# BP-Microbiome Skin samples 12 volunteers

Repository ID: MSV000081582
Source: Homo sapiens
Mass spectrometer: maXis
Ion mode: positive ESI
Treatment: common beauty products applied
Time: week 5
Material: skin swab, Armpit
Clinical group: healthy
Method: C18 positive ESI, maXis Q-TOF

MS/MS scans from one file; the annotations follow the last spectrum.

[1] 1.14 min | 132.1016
132.1023 100 C6H14NO2+ precursor
86.0949 77 C5H12N+ (loss of CH2O2)
75.0517 11
115.0427 11
113.0578 11
113.9650 10
87.0394 9
87.1062 9
114.1043 7
115.9699 5
86.1183 3
[2] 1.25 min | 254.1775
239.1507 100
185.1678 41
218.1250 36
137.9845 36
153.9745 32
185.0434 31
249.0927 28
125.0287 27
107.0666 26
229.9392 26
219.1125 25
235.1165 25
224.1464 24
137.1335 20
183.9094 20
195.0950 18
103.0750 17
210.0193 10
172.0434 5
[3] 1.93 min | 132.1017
132.1018 100 C6H14NO2+ precursor
86.0966 70 C5H12N+ (loss of CH2O2)
87.0988 9
106.9906 9
[4] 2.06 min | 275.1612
257.1512 100 C12H21N2O4+ (loss of H2O)
111.0807 36 C7H11O+
130.0500 28 C5H8NO3+
147.0766 20 C5H11N2O3+
129.0661 16 C5H9N2O2+
258.1542 16
275.1606 14 C12H23N2O5+ precursor
240.1240 11 C12H18NO4+ (loss of H2O + NH3)
239.1383 7 C12H19N2O3+ (loss of 2 H2O)
128.1064 6 C7H14NO+
101.0709 5 C4H9N2O+
[5] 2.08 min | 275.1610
257.1508 100 C12H21N2O4+ (loss of H2O)
111.0803 44 C7H11O+
130.0502 27 C5H8NO3+
147.0770 20 C5H11N2O3+
129.0656 20 C5H9N2O2+
258.1538 14
275.1616 12 C12H23N2O5+ precursor
101.0701 8 C4H9N2O+
240.1243 7 C12H18NO4+ (loss of H2O + NH3)
128.1057 6 C7H14NO+

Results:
1 (132.1016): Likely formula C6H13NO2 ([M+H]+, ion C6H14NO2+). Class: Carboxylic acids and derivatives.
Ranked candidates for C6H13NO2 [M+H]+: Leucine, CC(C)CC(N)C(=O)O: 18%; Isoleucine, CCC(C)C(N)C(=O)O: 4%; something else: 78%
2 (254.1775): Unassigned.
3 (132.1017): Likely formula C6H13NO2 ([M+H]+, ion C6H14NO2+). Class: Carboxylic acids and derivatives. Estimated probability 0.93.
Ranked candidates for C6H13NO2 [M+H]+: Isoleucine, CCC(C)C(N)C(=O)O: 30%; Leucine, CC(C)CC(N)C(=O)O: 4%; something else: 66%
4 (275.1612): Likely formula C12H22N2O5 ([M+H]+, ion C12H23N2O5+). Class: Carboxylic acids and derivatives. Estimated probability 0.95.
Ranked candidates for C12H22N2O5 [M+H]+: N(2)-(3-hydroxy-3-methylhexanoyl)-glutamine, CCCC(C)(O)CC(=O)NC(CCC(N)=O)C(=O)O: 30%; 5-amino-2-(3-hydroxyheptanoylamino)-5-oxopentanoic acid, CCCCC(O)CC(=O)NC(CCC(N)=O)C(=O)O (in silico): 3%; something else: 67%
5 (275.1610): Likely formula C12H22N2O5 ([M+H]+, ion C12H23N2O5+). Class: Carboxylic acids and derivatives. Estimated probability 0.96.
Ranked candidates for C12H22N2O5 [M+H]+: N(2)-(3-hydroxy-3-methylhexanoyl)-glutamine, CCCC(C)(O)CC(=O)NC(CCC(N)=O)C(=O)O: 30%; 5-amino-2-(3-hydroxyheptanoylamino)-5-oxopentanoic acid, CCCCC(O)CC(=O)NC(CCC(N)=O)C(=O)O (in silico): 3%; something else: 67%
